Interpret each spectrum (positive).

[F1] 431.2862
[70.0654,250](C4H8N+) [72.0810,374](C4H10N+) [86.0964,999](C5H12N+) [153.1023,142](C8H13N2O+) [159.1127,111](C7H15N2O2+) [173.1285,137](C8H17N2O2+) [185.1652,111](C10H21N2O+) [201.1059,93] [201.1236,93](C9H17N2O3+) [219.1339,83](C9H19N2O4+)
Result: Ion C20H39N4O6+, likely [M+H]+ of C20H38N4O6; structure open. Likely class: Polypeptides. (p = 0.94). tR 168 s.

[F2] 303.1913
[72.0811,347](C4H10N+) [86.0965,515](C5H12N+) [118.0863,210](C5H12NO2+) [120.0809,53](C8H10N+) [132.1022,167](C6H14NO2+) [144.1021,324](C7H14NO2+) [158.1176,999](C8H16NO2+) [159.1209,117] [172.0971,48](C8H14NO3+) [186.1129,116](C9H16NO3+)
Result: Ion C14H27N2O5+, likely [M+H]+ of C14H26N2O5; structure open. (p = 0.98). tR 171 s.

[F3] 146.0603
[58.0656,33] [72.0810,51] [84.0809,51] [100.1121,349] [101.1155,55] [118.0652,999](C8H8N+ (loss of CO)) [119.0686,78] [122.0196,39] [123.9645,55] [146.0602,427](precursor)
Result: The ion is C9H8NO+. Likely class: Indoles and derivatives. (p = 1.00). tR 175 s.

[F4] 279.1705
[86.0965,999](C5H12N+) [87.1000,45] [120.0809,130](C8H10N+) [121.0843,25] [149.0236,35] [166.0864,101](C9H12NO2+) [279.1700,34](precursor)
Result: The ion is C15H23N2O3+. Likely class: Carboxylic acids and derivatives. Possibly formed in the source. (p = 1.00). tR 177 s.

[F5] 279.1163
[86.0965,83](C5H12N+) [91.0542,69](C7H7+) [120.0810,999](C8H10N+) [121.0843,79] [144.0809,36] [175.0868,87](C10H11N2O+) [186.0916,57](C12H12NO+ (loss of C2H7NOS)) [203.1184,123](C12H15N2O+ (loss of C2H4OS)) [231.1128,987](C13H15N2O2+ (loss of CH4S)) [232.1162,147]
Result: Ion C14H19N2O2S+, likely [M+H]+ of C14H18N2O2S; structure open. Likely class: Carboxylic acids and derivatives. (p = 0.95). tR 180 s.
Ranked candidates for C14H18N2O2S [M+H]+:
  21% 3-benzyl-6-(2-methylsulfanylethyl)piperazine-2,5-dione, CSCCC1NC(=O)C(Cc2ccccc2)NC1=O (in silico)
  79% none of these

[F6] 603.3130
[70.0654,690](C4H8N+) [72.0810,218](C4H10N+) [86.0965,999](C5H12N+) [120.0809,623](C8H10N+) [130.0654,127](C9H8N+) [159.0916,181](C10H11N2+) [171.1128,181](C8H15N2O2+) [255.1492,181](C16H19N2O+) [272.1754,353](C16H22N3O+) [387.2026,148]
Result: Ion C29H43N6O8+, likely [M+H]+ of C29H42N6O8; structure open. Likely class: Polypeptides. (p = 0.93). tR 183 s.

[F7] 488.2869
[86.0965,999](C5H12N+) [130.0654,212](C9H8N+) [159.0917,373](C10H11N2+) [187.0867,196](C11H11N2O+) [199.1808,217](C11H23N2O+) [200.1439,171](C14H18N+) [227.1753,151](C12H23N2O2+) [255.1491,330](C16H19N2O+) [272.1757,751](C16H22N3O+) [300.1709,261](C17H22N3O2+)
Result: Ion C25H38N5O5+, likely [M+H]+ of C25H37N5O5; structure open. Likely class: Polypeptides. (p = 0.97). tR 186 s.

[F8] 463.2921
[70.0655,156](C4H8N+) [72.0810,66](C4H10N+) [84.0809,62](C5H10N+) [86.0965,999](C5H12N+) [120.0809,426](C8H10N+) [157.1335,300](C8H17N2O+) [166.0864,81](C9H12NO2+) [185.1284,202](C9H17N2O2+) [233.1652,75](C14H21N2O+) [279.1700,245](C15H23N2O3+)
Result: Ion C24H39N4O5+, likely [M+H]+ of C24H38N4O5; structure open. Likely class: Polypeptides. (p = 0.96). tR 187 s.

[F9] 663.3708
[70.0654,285](C4H8N+) [72.0811,459](C4H10N+) [86.0965,999](C5H12N+) [120.0809,128](C8H10N+) [136.0761,69](C8H10NO+) [187.1081,96](C8H15N2O3+) [199.1807,244](C11H23N2O+) [227.1756,107](C12H23N2O2+) [286.1396,108](C12H20N3O5+) [399.2228,72](C18H31N4O6+)
Result: Ion C32H51N6O9+, likely [M+H]+ of C32H50N6O9; structure open. (p = 0.98). tR 188 s.

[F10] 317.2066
[69.0702,45](C5H9+) [70.0655,47](C4H8N+) [86.0965,823](C5H12N+) [120.0809,72](C8H10N+) [130.0653,57](C9H8N+) [132.1021,389](C6H14NO2+) [158.1176,999](C8H16NO2+) [159.1210,112] [186.1126,61](C9H16NO3+) [298.1549,97]
Result: Ion C15H29N2O5+, likely [M+H]+ of C15H28N2O5; structure open. Likely class: Carboxylic acids and derivatives. (p = 0.97). tR 189 s.

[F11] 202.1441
[71.0494,113](C4H7O+) [86.0965,999](C5H12N+) [87.0998,49] [91.8889,32] [112.1121,30] [128.1435,40](C8H18N+ (loss of C2H2O3)) [129.1389,40] [132.1022,520](C6H14NO2+ (loss of C4H6O)) [156.1384,45](C9H18NO+ (loss of CH2O2))
Result: Ion C10H20NO3+, likely [M+H]+ of C10H19NO3; structure open. Likely class: Carboxylic acids and derivatives. (p = 0.98). tR 189 s.

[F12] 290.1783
[67.0546,106](C5H7+) [76.0218,87](C2H6NS+) [81.0701,107](C6H9+) [87.0264,69](C4H7S+) [95.0856,248](C7H11+) [109.1015,145](C8H13+) [186.1857,189](C11H24NO+) [244.1730,78](C13H26NOS+ (loss of CH2O2)) [273.1531,91](C14H25O3S+ (loss of NH3)) [290.1783,999](precursor)
Result: Ion C14H28NO3S+, likely [M+H]+ of C14H27NO3S; structure open. Likely class: Carboxylic acids and derivatives. (p = 0.94). tR 195 s.
Ranked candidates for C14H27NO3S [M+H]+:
  5% 3-sulfanyl-2-(undecanoylamino)propanoic acid, CCCCCCCCCCC(=O)NC(CS)C(=O)O (in silico)
  4% O=C(O)C1CSC(CCCCCCCCCCO)N1 (in silico)
  4% O=C(O)C(CS)NCC=CCCCCCCCCO (in silico)
  87% none of these

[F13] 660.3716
[70.0654,128](C4H8N+) [86.0964,703](C5H12N+) [120.0809,479](C8H10N+) [132.1022,146](C6H14NO2+) [159.0916,999](C10H11N2+) [170.0600,216](C11H8NO+) [187.0869,178](C11H11N2O+) [204.1133,196](C11H14N3O+) [298.1181,309](C16H16N3O3+) [315.1448,459]
Result: Ion C32H50N7O8+, likely [M+H]+ of C32H49N7O8; structure open. (p = 0.94). tR 196 s.

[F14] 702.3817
[70.0655,306](C4H8N+) [86.0965,999](C5H12N+) [159.0915,246](C10H11N2+) [187.0870,264](C11H11N2O+) [200.1442,171](C14H18N+) [227.1540,180](C15H19N2+) [233.1129,300](C9H17N2O5+) [255.1490,503](C16H19N2O+) [272.1757,867](C16H22N3O+) [300.1706,289](C17H22N3O2+)
Result: Ion C34H52N7O9+, likely [M+H]+ of C34H51N7O9; structure open. Likely class: Polypeptides. (p = 0.94). tR 197 s.

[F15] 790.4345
[70.0654,510](C4H8N+) [72.0810,92](C4H10N+) [86.0965,297](C5H12N+) [173.1289,157](C8H17N2O2+) [185.0922,211](C8H13N2O3+) [201.1237,80](C9H17N2O3+) [213.0872,999](C9H13N2O4+) [214.0905,84] [298.1761,105](C14H24N3O4+) [326.1715,271]
Result: Ion C38H60N7O11+, likely [M+H]+ of C38H59N7O11; structure open. (p = 0.90). tR 200 s.

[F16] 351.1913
[80.9481,123] [86.0965,378](C5H12N+) [90.9767,155] [91.8887,82] [120.0809,999](C8H10N+) [121.0843,92] [132.1022,210](C6H14NO2+) [158.1174,125](C8H16NO2+) [166.0862,160](C9H12NO2+) [192.1021,655](C11H14NO2+)
Result: Ion C18H27N2O5+, likely [M+H]+ of C18H26N2O5; structure open. Likely class: Carboxylic acids and derivatives. (p = 0.95). tR 205 s.

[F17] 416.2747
[55.0547,60](C4H7+) [71.0858,65](C5H11+) [72.0810,999](C4H10N+) [86.0964,806](C5H12N+) [144.1021,97](C7H14NO2+) [147.0652,59](C6H11O4+) [158.1174,271](C8H16NO2+) [231.1699,177](C11H23N2O3+) [245.1862,100](C12H25N2O3+) [285.1806,70](C14H25N2O4+)
Result: Ion C20H38N3O6+, likely [M+H]+ of C20H37N3O6; structure open. Likely class: Carboxylic acids and derivatives. (p = 0.95). tR 207 s.

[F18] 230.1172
[69.0702,87](C5H9+) [72.0810,253](C4H10N+) [86.0964,273] [105.0700,999](C8H9+) [139.1428,66] [174.1283,71](C12H16N+ (loss of C2O2)) [189.1461,61] [202.1231,448](C13H16NO+ (loss of CO)) [203.1268,84] [230.1179,430](precursor)
Result: The ion is C14H16NO2+. (p = 0.97). tR 234 s.

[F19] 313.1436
[64.9778,51] [90.9765,120] [91.0542,999](C7H7+) [92.0575,84] [149.0235,438](C8H5O3+) [176.9116,47] [197.0176,52] [226.7428,46] [248.9004,60] [253.1962,48]
Result: Benzyl butyl phthalate, CCCCOC(=O)c1ccccc1C(=O)OCc1ccccc1 or a close isomer (C19H20O4, [M+H]+). Likely class: Benzene and substituted derivatives. (p = 0.90). tR 343 s.
Ranked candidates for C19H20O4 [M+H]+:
  90% Benzyl butyl phthalate, CCCCOC(=O)c1ccccc1C(=O)OCc1ccccc1
  10% none of these

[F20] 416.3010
[71.0858,55](C5H11+) [119.0857,221](C9H11+) [120.0891,50] [125.0600,133](C7H9O2+) [135.0444,71](C8H7O2+) [153.0547,999](C8H9O3+) [154.0583,56] [171.0652,669](C8H11O4+) [172.0686,45] [227.1276,270](C12H19O4+)
Result: The ion is C22H42NO6+. Likely class: Carboxylic acids and derivatives. (p = 0.94). tR 402 s.

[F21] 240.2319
[55.0547,247](C4H7+) [60.0448,199](C2H6NO+) [69.0702,636](C5H9+) [83.0856,363](C6H11+) [97.1012,330](C7H13+) [100.1121,268](C6H14N+) [111.1168,410](C8H15+) [125.1327,130](C9H17+) [198.2220,411](C13H28N+ (loss of C2H2O)) [240.2321,999](precursor)
Result: The ion is C15H30NO+. (p = 1.00). tR 493 s.

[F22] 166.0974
[83.0605,75](C4H7N2+ (loss of C4H5NO)) [107.0604,63](C6H7N2+ (loss of C2H5NO)) [120.0809,97] [122.0714,37] [124.0871,999](C6H10N3+ (loss of C2H2O)) [125.0712,94](C6H9N2O+ (loss of C2H3N)) [125.0823,333] [125.0899,61] [148.0871,100](C8H10N3+ (loss of H2O)) [166.0975,267](precursor)
Result: Ion C8H12N3O+, likely [M+H]+ of C8H11N3O; structure open. (p = 0.90). tR 494 s.
Ranked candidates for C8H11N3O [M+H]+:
  9% N-(2,5-dimethylpyrimidin-4-yl)acetamide, CC(=O)Nc1nc(C)ncc1C (in silico)
  4% CC(=O)Nc1cnc(C)nc1C (in silico)
  4% CC(=O)Nc1nc(C)cnc1C (in silico)
  83% none of these

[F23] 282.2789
[55.0547,109](C4H7+) [57.0703,151](C4H9+) [60.0448,259](C2H6NO+) [69.0702,436](C5H9+) [71.0857,114](C5H11+) [83.0856,356](C6H11+) [97.1012,249](C7H13+) [111.1170,223](C8H15+) [240.2682,320](C16H34N+ (loss of C2H2O)) [282.2790,999](precursor)
Result: The ion is C18H36NO+. (p = 1.00). tR 494 s.
Ranked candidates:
  44% N-[(E)-hexadec-2-enyl]acetamide, CCCCCCCCCCCCCC=CCNC(C)=O as [M+H]+
  8% N-[(2S,3R)-3-hydroxyhexadecan-2-yl]acetamide, CCCCCCCCCCCCCC(O)C(C)NC(C)=O as [M+H-H2O]+
  48% none of these

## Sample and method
Source: Enterococcus faecalis
Mass spectrometer: Q Exactive
Preparation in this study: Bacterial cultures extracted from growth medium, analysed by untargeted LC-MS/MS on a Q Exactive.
Sample metadata: material: bacterial culture; treatment: no bile acids (control); time: 72 h; strain: G000007785 | Enterococcus faecalis SF19
Data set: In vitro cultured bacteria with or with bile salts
Tags: Bile acids, Mono-culture
Repository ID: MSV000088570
